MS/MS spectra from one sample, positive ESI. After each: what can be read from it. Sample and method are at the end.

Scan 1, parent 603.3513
70.0654 ... 9999 "C4H8N+", 72.0810 ... 489 "C4H10N+", 86.0965 ... 2851 "C5H12N+", 120.0807 ... 1435 "C8H10N+", 133.0607 ... 727 "C4H9N2O3+", 136.0757 ... 674 "C8H10NO+", 183.1492 ... 1171 "C10H19N2O+", 199.1805 ... 568 "C11H23N2O+", 211.1441 ... 832 "C11H19N2O2+", 217.1336 ... 4665 "C13H17N2O+", 233.1285 ... 638 "C13H17N2O2+", 245.1284 ... 2793 "C14H17N2O2+", 280.1289 ... 1110 "C13H18N3O4+", 377.1822 ... 3313 "C18H25N4O5+"
Result: Likely formula C30H46N6O7 ([M+H]+, ion C30H47N6O7+). Class: Polypeptides. Observed at 193 s.

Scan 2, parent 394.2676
69.0895 ... 145, 70.0654 ... 1230 "C4H8N+", 70.9691 ... 179, 71.0613 ... 167 "C3H7N2+", 84.0447 ... 211 "C4H6NO+", 86.0965 ... 1410 "C5H12N+", 120.0808 ... 833 "C8H10N+", 121.0840 ... 278, 130.0061 ... 196, 363.2079 ... 199, 394.2681 ... 9999 "C19H37N3NaO4+ (precursor)"
Result: Likely formula C19H37N3O4 ([M+Na]+, ion C19H37N3NaO4+). This ion alone may not settle the call. Observed at 225 s.

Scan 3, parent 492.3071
58.0656 ... 9999 "C3H8N+", 59.0688 ... 143, 67.0545 ... 161, 69.0702 ... 267, 76.0760 ... 546 "C3H10NO+", 81.0700 ... 338, 86.0964 ... 327, 95.0855 ... 275, 104.1069 ... 1835 "C5H14NO+", 105.1105 ... 171, 184.0726 ... 138, 337.2735 ... 2397 "C21H37O3+", 338.2783 ... 139, 432.2557 ... 724
Result: Likely formula C24H46NO7P ([M+H]+, ion C24H47NO7P+). Class: Glycerophospholipids. Observed at 363 s.
Candidates for C24H46NO7P [M+H]+, with the chance of each: 0.16 CCCCCC=CCC=CCCCCCCCC(=O)OCC(O)COP(=O)(O)OCCNC (in silico) | 0.06 CCCCCC=CCC=CCCCCCCCC(=O)OC(CO)COP(=O)(O)OCCNC (in silico) | 0.78 none of these

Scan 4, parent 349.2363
57.0340 ... 3635 "C3H5O+", 67.0547 ... 1316 "C5H7+", 81.0702 ... 2044 "C6H9+", 91.0543 ... 3039 "C7H7+", 93.0698 ... 2695 "C7H9+", 95.0858 ... 1970 "C7H11+", 105.0700 ... 1734 "C8H9+", 119.0857 ... 2008 "C9H11+", 121.1012 ... 793 "C9H13+", 131.0853 ... 2499 "C10H11+", 133.1011 ... 1930 "C10H13+", 145.1012 ... 859 "C11H13+", 219.1746 ... 9999 "C15H23O+", 349.2368 ... 2229 "C21H33O4+ (precursor)"
Result: Composition C21H33O4+; not identified further. Observed at 335 s.

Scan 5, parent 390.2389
70.0654 ... 9999 "C4H8N+", 72.0811 ... 238, 86.0965 ... 1830 "C5H12N+", 98.0601 ... 278, 120.0808 ... 893 "C8H10N+", 132.1021 ... 186, 149.0234 ... 107, 180.1019 ... 1676 "C10H14NO2+", 183.1492 ... 1568 "C10H19N2O+", 211.1440 ... 1125 "C11H19N2O2+", 277.1545 ... 6049 "C15H21N2O3+", 278.1560 ... 346, 390.2386 ... 691 "C21H32N3O4+ (precursor)"
Result: Likely formula C21H31N3O4 ([M+H]+, ion C21H32N3O4+). Observed at 209 s.
Candidates for C21H31N3O4 [M+H]+, with the chance of each: 0.20 COC(=O)C(Cc1ccccc1)NC(=O)C1CCCN1C(=O)C(N)CC(C)C (in silico) | 0.80 none of these

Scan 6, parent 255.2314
57.0703 ... 7353 "C4H9+", 69.0702 ... 9037 "C5H9+", 71.0858 ... 6269 "C5H11+", 81.0700 ... 6049 "C6H9+", 83.0857 ... 9999 "C6H11+", 95.0855 ... 6137 "C7H11+", 97.1012 ... 9018 "C7H13+", 107.0853 ... 4089 "C8H11+", 109.1014 ... 4519 "C8H13+", 121.1011 ... 4592 "C9H13+", 135.1167 ... 6108 "C10H15+", 149.1324 ... 5629, 163.1485 ... 4528, 219.2110 ... 5629 "C16H27+ (2 H2O lost)"
Result: Composition C16H31O2+; not identified further. Class: Fatty Acyls. Observed at 424 s.

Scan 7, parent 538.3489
60.0443 ... 189, 60.0811 ... 484 "C3H10N+", 86.0965 ... 2394 "C5H12N+", 104.1069 ... 9296 "C5H14NO+", 108.9952 ... 212, 124.9997 ... 296, 129.1014 ... 234, 168.1779 ... 220, 184.0733 ... 9999 "C5H15NO4P+", 185.0762 ... 287, 245.2230 ... 237, 339.9440 ... 254, 440.5366 ... 317, 538.3491 ... 1451 "C26H53NO8P+ (precursor)"
Result: Lipid LPC 18:1;O (C26H52NO8P, [M+H]+); chains and positions are not fixed. Observed at 303 s.

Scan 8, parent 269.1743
57.0339 ... 4104 "C3H5O+", 67.0546 ... 8066 "C5H7+", 79.0543 ... 3254 "C6H7+", 81.0701 ... 9999 "C6H9+", 83.0856 ... 2512 "C6H11+", 93.0699 ... 8661 "C7H9+", 95.0856 ... 2771 "C7H11+", 97.0650 ... 2049 "C6H9O+", 107.0854 ... 3720 "C8H11+", 121.1014 ... 3215 "C9H13+", 135.1169 ... 2009 "C10H15+", 149.1326 ... 7177 "C11H17+", 159.1173 ... 3269 "C12H15+", 269.1745 ... 6669 "C15H25O4+ (precursor)"
Result: Composition C15H25O4+; not identified further. Observed at 246 s.

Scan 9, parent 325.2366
71.0857 ... 1276 "C5H11+", 83.0858 ... 250, 93.0699 ... 251, 97.1012 ... 399, 99.0806 ... 825 "C6H11O+", 104.1071 ... 277, 109.1014 ... 247, 125.0960 ... 757 "C8H13O+", 135.0804 ... 262, 261.8950 ... 808, 275.2004 ... 856 "C18H27O2+ (CH6O2 lost)", 293.2106 ... 9999 "C18H29O3+ (CH4O lost)", 294.2147 ... 716, 307.2263 ... 1155 "C19H31O3+ (H2O lost)"
Result: Composition C19H33O4+; not identified further. Class: Fatty Acyls. Observed at 405 s.

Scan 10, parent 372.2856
70.0654 ... 338, 86.0965 ... 9999 "C5H12N+", 87.0996 ... 128, 146.1176 ... 2018 "C7H16NO2+", 199.1805 ... 4985 "C11H23N2O+", 200.1834 ... 122, 227.1755 ... 1527 "C12H23N2O2+", 259.2021 ... 590 "C13H27N2O3+"
Result: Likely formula C19H37N3O4 ([M+H]+, ion C19H38N3O4+). Observed at 224 s.

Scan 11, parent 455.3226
70.0654 ... 6967 "C4H8N+", 72.0810 ... 1243 "C4H10N+", 84.0444 ... 523 "C4H6NO+", 84.0809 ... 889 "C5H10N+", 86.0965 ... 9999 "C5H12N+", 110.0712 ... 518 "C5H8N3+", 116.0706 ... 2411 "C5H10NO2+", 120.0807 ... 1034 "C8H10N+", 129.1022 ... 941 "C6H13N2O+", 183.1492 ... 980 "C10H19N2O+", 199.1805 ... 3073 "C11H23N2O+", 211.1442 ... 779 "C11H19N2O2+", 227.1755 ... 3320 "C12H23N2O2+", 229.1548 ... 5468 "C11H21N2O3+"
Result: Likely formula C23H42N4O5 ([M+H]+, ion C23H43N4O5+). Class: Polypeptides. Observed at 195 s.

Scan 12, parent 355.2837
55.0546 ... 2259 "C4H7+", 57.0703 ... 4990 "C4H9+", 67.0546 ... 4052 "C5H7+", 69.0701 ... 5341 "C5H9+", 71.0858 ... 5820 "C5H11+", 81.0700 ... 9999 "C6H9+", 83.0855 ... 6821 "C6H11+", 95.0855 ... 9984 "C7H11+", 97.1011 ... 4497 "C7H13+", 109.1010 ... 5322 "C8H13+", 155.1434 ... 2455 "C10H19O+", 245.2263 ... 2326 "C18H29+", 308.9012 ... 2240, 355.2846 ... 5629 "C21H39O4+ (precursor)"
Result: Composition C21H39O4+; not identified further. Observed at 396 s.

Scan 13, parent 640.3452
67.0546 ... 1077 "C5H7+", 70.0653 ... 792 "C4H8N+", 81.0700 ... 1608 "C6H9+", 86.0963 ... 1572 "C5H12N+", 104.1068 ... 995 "C5H14NO+", 107.0857 ... 936 "C8H11+", 122.0603 ... 2939 "C7H8NO+", 140.0705 ... 3698 "C7H10NO2+", 152.0706 ... 825 "C8H10NO2+", 170.0815 ... 1333 "C8H12NO3+", 188.0918 ... 4965 "C8H14NO4+", 206.1021 ... 922 "C8H16NO5+", 220.0369 ... 769 "C7H11NO5P+", 337.2738 ... 9999 "C21H37O3+"
Result: Composition C29H55NO12P+; not identified further. Class: Glycerophospholipids. Observed at 349 s.

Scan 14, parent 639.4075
70.0654 ... 9999 "C4H8N+", 72.0810 ... 878 "C4H10N+", 84.0810 ... 699 "C5H10N+", 86.0965 ... 3755 "C5H12N+", 120.0807 ... 768 "C8H10N+", 129.1020 ... 691 "C6H13N2O+", 157.0970 ... 937 "C7H13N2O2+", 183.1493 ... 3830 "C10H19N2O+", 185.0925 ... 759 "C8H13N2O3+", 211.1444 ... 3005 "C11H19N2O2+", 229.1549 ... 3806 "C11H21N2O3+", 298.1757 ... 1642 "C14H24N3O4+", 316.1862 ... 1141 "C14H26N3O5+", 411.2610 ... 1380 "C20H35N4O5+"
Result: Likely formula C31H54N6O8 ([M+H]+, ion C31H55N6O8+). Class: Polypeptides. Observed at 240 s.

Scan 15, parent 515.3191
70.0654 ... 4257 "C4H8N+", 72.0810 ... 1805 "C4H10N+", 84.0445 ... 2273 "C4H6NO+", 84.0809 ... 1382 "C5H10N+", 86.0965 ... 9999 "C5H12N+", 110.0713 ... 2223 "C5H8N3+", 120.0807 ... 3960 "C8H10N+", 128.0818 ... 1548 "C5H10N3O+", 129.0660 ... 1664 "C5H9N2O2+", 129.1019 ... 1423 "C6H13N2O+", 146.0929 ... 1065 "C5H12N3O2+", 146.1174 ... 1434 "C7H16NO2+", 239.1138 ... 2030 "C10H15N4O3+", 240.0974 ... 1965 "C10H14N3O4+"
Result: Likely formula C23H42N6O7 ([M+H]+, ion C23H43N6O7+). Observed at 188 s.

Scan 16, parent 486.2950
86.0966 ... 346, 104.1069 ... 2751 "C5H14NO+", 105.1103 ... 386, 120.9661 ... 292, 145.9976 ... 1100 "C2H6NNaO3P+", 176.9924 ... 3886 "C3H7NaO5P+", 184.0732 ... 705, 195.0031 ... 667 "C3H9NaO6P+", 266.2829 ... 316, 363.2888 ... 287, 425.2434 ... 766 "C21H39NaO5P+ (C2H7NO lost)", 443.2532 ... 9999 "C21H41NaO6P+ (C2H5N lost)", 444.2567 ... 1484, 486.2994 ... 1265 "C23H46NNaO6P+ (precursor)"
Result: Composition C23H46NNaO6P+; not identified further. Observed at 389 s.

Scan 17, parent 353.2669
67.0545 ... 959 "C5H7+", 71.0858 ... 1262 "C5H11+", 81.0700 ... 1371 "C6H9+", 93.0698 ... 422 "C7H9+", 95.0855 ... 959 "C7H11+", 107.0853 ... 409 "C8H11+", 113.9637 ... 1183, 121.1010 ... 839 "C9H13+", 131.9741 ... 432, 135.1167 ... 377 "C10H15+", 149.1322 ... 731 "C11H17+", 256.0029 ... 1276, 261.2219 ... 767 "C18H29O+ (C3H8O3 lost)", 353.2668 ... 9999 "C21H37O4+ (precursor)"
Result: Composition C21H37O4+; not identified further. Observed at 400 s.

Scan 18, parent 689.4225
70.0654 ... 9999 "C4H8N+", 72.0810 ... 949 "C4H10N+", 86.0965 ... 7411 "C5H12N+", 120.0808 ... 2680 "C8H10N+", 199.1805 ... 3899 "C11H23N2O+", 211.1446 ... 856 "C11H19N2O2+", 217.1338 ... 6332 "C13H17N2O+", 227.1757 ... 3940 "C12H23N2O2+", 245.1285 ... 4633 "C14H17N2O2+", 253.1183 ... 1352 "C12H17N2O4+", 332.1604 ... 1016 "C17H22N3O4+", 350.1712 ... 7172 "C17H24N3O5+", 351.1749 ... 696, 463.2551 ... 811 "C23H35N4O6+"
Result: Likely formula C35H56N6O8 ([M+H]+, ion C35H57N6O8+). Class: Polypeptides. Observed at 225 s.

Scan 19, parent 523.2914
70.0654 ... 9999 "C4H8N+", 71.0687 ... 216, 72.0810 ... 540 "C4H10N+", 84.0445 ... 163, 84.0809 ... 370, 86.0965 ... 1549 "C5H12N+", 110.0712 ... 205, 120.0807 ... 2199 "C8H10N+", 129.1026 ... 421 "C6H13N2O+", 217.1330 ... 149, 233.1649 ... 685 "C14H21N2O+", 261.1587 ... 164, 263.1388 ... 7924 "C14H19N2O3+", 264.1422 ... 516
Result: Composition C29H39N4O5+; not identified further. Observed at 219 s.

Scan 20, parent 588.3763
70.0654 ... 9999 "C4H8N+", 72.0810 ... 1316 "C4H10N+", 84.0446 ... 718 "C4H6NO+", 84.0809 ... 991 "C5H10N+", 86.0965 ... 4426 "C5H12N+", 110.0713 ... 934 "C5H8N3+", 120.0808 ... 3166 "C8H10N+", 129.1024 ... 923 "C6H13N2O+", 136.0762 ... 316, 199.1804 ... 742 "C11H23N2O+", 217.1339 ... 5019 "C13H17N2O+", 245.1284 ... 3591 "C14H17N2O2+", 265.1541 ... 1562 "C14H21N2O3+", 362.2076 ... 4372 "C19H28N3O4+"
Result: Likely formula C31H49N5O6 ([M+H]+, ion C31H50N5O6+). Class: Polypeptides. Observed at 228 s.
Candidates for C31H49N5O6 [M+H]+, with the chance of each: 0.07 CC(C)CC(N)C(=O)NC(CC(C)C)C(=O)N1CCCC1C(=O)NC(Cc1ccccc1)C(=O)NC(C(=O)O)C(C)C (in silico) | 0.04 CCC(C)C(NC(=O)C(N)CC(C)C)C(=O)N1CCCC1C(=O)NC(Cc1ccccc1)C(=O)NC(C(=O)O)C(C)C (in silico) | 0.89 none of these

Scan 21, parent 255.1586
57.0703 ... 943 "C4H9+", 84.9597 ... 312, 95.0856 ... 312, 109.1011 ... 1792 "C8H13+", 137.0962 ... 997 "C9H13O+", 139.0755 ... 1329 "C8H11O2+", 149.1328 ... 1387 "C11H17+", 151.1480 ... 1601 "C11H19+", 167.1433 ... 742 "C11H19O+ (C3H4O3 lost)", 191.1431 ... 785 "C13H19O+ (CH2O2 + H2O lost)", 193.1584 ... 319, 195.1380 ... 9999 "C12H19O2+ (C2H4O2 lost)", 231.8981 ... 572, 255.1575 ... 1144 "C14H23O4+ (precursor)"
Result: Likely formula C14H22O4 ([M+H]+, ion C14H23O4+). Observed at 284 s.

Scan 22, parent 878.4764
70.0654 ... 9999 "C4H8N+", 86.0965 ... 1921 "C5H12N+", 87.0554 ... 862 "C3H7N2O+", 120.0808 ... 3698 "C8H10N+", 132.0768 ... 1317 "C4H10N3O2+", 217.1337 ... 4480 "C13H17N2O+", 226.0823 ... 773 "C9H12N3O4+", 233.1644 ... 908 "C14H21N2O+", 242.1496 ... 739 "C11H20N3O3+", 243.1089 ... 1511 "C9H15N4O4+", 245.1281 ... 2179 "C14H17N2O2+", 359.1722 ... 1817, 374.2019 ... 761 "C14H32NO10+", 618.3242 ... 1680 "C29H44N7O8+"
Result: Likely formula C44H63N9O10 ([M+H]+, ion C44H64N9O10+). Observed at 223 s.

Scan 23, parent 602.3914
70.0654 ... 9999 "C4H8N+", 72.0811 ... 765 "C4H10N+", 84.0809 ... 1001 "C5H10N+", 86.0965 ... 6747 "C5H12N+", 87.0996 ... 233, 110.0709 ... 1061 "C5H8N3+", 120.0811 ... 897 "C8H10N+", 129.1024 ... 984 "C6H13N2O+", 166.0863 ... 570 "C9H12NO2+", 199.1805 ... 2436 "C11H23N2O+", 227.1754 ... 2688 "C12H23N2O2+", 263.1390 ... 9940 "C14H19N2O3+", 264.1418 ... 595, 376.2244 ... 515
Result: Likely formula C32H51N5O6 ([M+H]+, ion C32H52N5O6+). Class: Polypeptides. Observed at 239 s.

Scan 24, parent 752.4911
70.0654 ... 9999 "C4H8N+", 86.0965 ... 5097 "C5H12N+", 157.0972 ... 1242 "C7H13N2O2+", 183.1493 ... 4521 "C10H19N2O+", 185.0923 ... 1354 "C8H13N2O3+", 199.1803 ... 1094 "C11H23N2O+", 201.1230 ... 901 "C9H17N2O3+", 211.1442 ... 4104 "C11H19N2O2+", 227.1751 ... 1042 "C12H23N2O2+", 229.1549 ... 5449 "C11H21N2O3+", 280.1654 ... 1782 "C14H22N3O3+", 298.1757 ... 4421 "C14H24N3O4+", 316.1869 ... 2009, 526.3228 ... 1709 "C25H44N5O7+"
Result: Likely formula C37H65N7O9 ([M+H]+, ion C37H66N7O9+). Class: Polypeptides. Observed at 223 s.

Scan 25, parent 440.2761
60.0810 ... 271, 86.0965 ... 1529 "C5H12N+", 104.1069 ... 8583 "C5H14NO+", 124.9999 ... 281, 184.0734 ... 9999 "C5H15NO4P+", 236.2133 ... 231, 388.3324 ... 252, 422.2653 ... 332, 440.2773 ... 978 "C20H43NO7P+ (precursor)"
Result: [M+H]+ of LPC 12:0, C20H42NO7P (rule-based lipid annotation). Observed at 300 s.

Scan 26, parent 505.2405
70.0654 ... 9999 "C4H8N+", 72.0811 ... 1761 "C4H10N+", 84.0446 ... 1239 "C4H6NO+", 84.0809 ... 1194 "C5H10N+", 86.0965 ... 3881 "C5H12N+", 110.0714 ... 1045 "C5H8N3+", 120.0807 ... 3142 "C8H10N+", 129.1021 ... 1240 "C6H13N2O+", 147.0766 ... 1069 "C5H11N2O3+", 187.1436 ... 750 "C9H19N2O2+", 217.1337 ... 2445 "C13H17N2O+", 244.0923 ... 1236 "C9H14N3O5+", 245.1289 ... 1250 "C14H17N2O2+", 261.1193 ... 1655 "C9H17N4O5+"
Result: Likely formula C23H32N6O7 ([M+H]+, ion C23H33N6O7+). Class: Polypeptides. Observed at 187 s.
Candidates for C23H32N6O7 [M+H]+, with the chance of each: 0.22 NC(=O)CCC(NC(=O)C(CC(N)=O)NC(=O)C(Cc1ccccc1)NC(=O)C1CCCN1)C(=O)O (in silico) | 0.78 none of these

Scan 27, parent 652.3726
70.0655 ... 9999 "C4H8N+", 72.0811 ... 2541 "C4H10N+", 74.0602 ... 809 "C3H8NO+", 84.0445 ... 584 "C4H6NO+", 84.0809 ... 1568 "C5H10N+", 86.0966 ... 5732 "C5H12N+", 110.0714 ... 1804 "C5H8N3+", 120.0808 ... 3789 "C8H10N+", 129.1025 ... 1523 "C6H13N2O+", 199.1806 ... 654 "C11H23N2O+", 217.1339 ... 4511 "C13H17N2O+", 245.1284 ... 2910 "C14H17N2O2+", 329.1494 ... 755 "C18H21N2O4+", 426.2029 ... 2290 "C23H28N3O5+"
Result: Likely formula C35H49N5O7 ([M+H]+, ion C35H50N5O7+). Observed at 220 s.

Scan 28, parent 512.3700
60.0813 ... 265, 70.9128 ... 160, 86.0964 ... 1380 "C5H12N+", 95.0857 ... 197, 104.1070 ... 9999 "C5H14NO+", 105.1105 ... 211, 106.1053 ... 178, 125.0001 ... 749 "C2H6O4P+", 140.1267 ... 168, 184.0733 ... 2081 "C5H15NO4P+", 193.8704 ... 169, 214.9454 ... 185, 365.1642 ... 169, 512.3714 ... 1268 "C25H55NO7P+ (precursor)"
Result: Composition C25H55NO7P+; not identified further. Class: Glycerophospholipids. Observed at 367 s.

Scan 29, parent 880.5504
70.0654 ... 6591 "C4H8N+", 86.0965 ... 9999 "C5H12N+", 157.0974 ... 889 "C7H13N2O2+", 183.1494 ... 3142 "C10H19N2O+", 185.0923 ... 989 "C8H13N2O3+", 197.1285 ... 704 "C10H17N2O2+", 211.1442 ... 2446 "C11H19N2O2+", 226.1190 ... 747 "C10H16N3O3+", 229.1548 ... 4101 "C11H21N2O3+", 242.1498 ... 2290 "C11H20N3O3+", 280.1658 ... 600 "C14H22N3O3+", 298.1758 ... 2013 "C14H24N3O4+", 316.1860 ... 1356 "C14H26N3O5+", 526.3229 ... 1565
Result: Likely formula C42H73N9O11 ([M+H]+, ion C42H74N9O11+). Class: Polypeptides. Observed at 235 s.

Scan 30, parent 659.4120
70.0654 ... 9999 "C4H8N+", 72.0811 ... 1218 "C4H10N+", 84.0446 ... 704 "C4H6NO+", 84.0809 ... 918 "C5H10N+", 86.0965 ... 7450 "C5H12N+", 110.0713 ... 732 "C5H8N3+", 120.0807 ... 2527 "C8H10N+", 129.1022 ... 851 "C6H13N2O+", 199.1803 ... 3217 "C11H23N2O+", 217.1338 ... 4628 "C13H17N2O+", 223.1077 ... 2472 "C11H15N2O3+", 227.1753 ... 3188 "C12H23N2O2+", 245.1282 ... 2934 "C14H17N2O2+", 320.1602 ... 9623 "C16H22N3O4+"
Result: Likely formula C34H54N6O7 ([M+H]+, ion C34H55N6O7+). Class: Polypeptides. Observed at 230 s.

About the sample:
Organism or sample type: Mus musculus
Instrument: Q Exactive
Sample: material: stomach; method: reverse phase C18, positive ESI, Q Exactive; extract: methanol-water (1:1)
Dataset: ABX 3D Mouse Plates 1-16
Keywords: 3DMouse
